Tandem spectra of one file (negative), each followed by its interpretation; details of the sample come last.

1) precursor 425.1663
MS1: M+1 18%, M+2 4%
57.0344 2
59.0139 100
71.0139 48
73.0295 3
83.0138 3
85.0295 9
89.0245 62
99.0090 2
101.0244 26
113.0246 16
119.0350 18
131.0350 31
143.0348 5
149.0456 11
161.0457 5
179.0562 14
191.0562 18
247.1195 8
Composition C17H29O12-; not identified further. Estimated probability 1.00. It comes off at 4.4 min. Collision energy 60.
Fragment ions: 247.1195 C11H19O6-; 191.0562 C7H11O6-; 179.0562 C6H11O6-; 161.0457 C6H9O5-; 149.0456 C5H9O5-; 143.0348 C6H7O4-; 131.0350 C5H7O4-; 119.0350 C4H7O4-; 113.0246 C5H5O3-; 101.0244 C4H5O3-; 89.0245 C3H5O3-; 85.0295 C4H5O2-; 71.0139 C3H3O2-; 59.0139 C2H3O2-

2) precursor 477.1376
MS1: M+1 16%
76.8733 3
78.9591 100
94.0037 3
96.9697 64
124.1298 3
Best ion formula, uncertain: C16H30O14P-. Estimated probability 0.59. It comes off at 4.4 min. Collision energy 60.
Fragment ions: 96.9697 H2O4P-; 78.9591 O3P-

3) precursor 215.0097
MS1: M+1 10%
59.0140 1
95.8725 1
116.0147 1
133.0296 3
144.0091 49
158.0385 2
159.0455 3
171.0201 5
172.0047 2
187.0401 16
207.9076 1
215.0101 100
Likely formula C10H4N2O4 ([M-H]-, ion C10H3N2O4-). Estimated probability 0.94. It comes off at 4.4 min. Collision energy 60.
Ranked candidates for C10H4N2O4 [M-H]-: 0.49 pyrrolo[3,4-f]isoindole-1,3,5,7-tetrone, O=c1[nH]c(=O)c2cc3c(=O)[nH]c(=O)c3cc12; 0.11 pyrrolo[3,4-e]isoindole-1,3,6,8-tetrone, O=c1[nH]c(=O)c2c1ccc1c(=O)[nH]c(=O)c12; 0.04 3,5-diiminofuro[3,4-f][2]benzofuran-1,7-dione, N=c1oc(=O)c2cc3c(=O)oc(=N)c3cc12; 0.36 other

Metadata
Acquired on: Thermo Q Exactive Orbitrap
Study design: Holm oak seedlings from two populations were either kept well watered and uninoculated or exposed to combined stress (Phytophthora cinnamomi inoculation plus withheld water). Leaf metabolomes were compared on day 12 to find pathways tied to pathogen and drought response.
Run type: pooled QC
Method: negative mode
This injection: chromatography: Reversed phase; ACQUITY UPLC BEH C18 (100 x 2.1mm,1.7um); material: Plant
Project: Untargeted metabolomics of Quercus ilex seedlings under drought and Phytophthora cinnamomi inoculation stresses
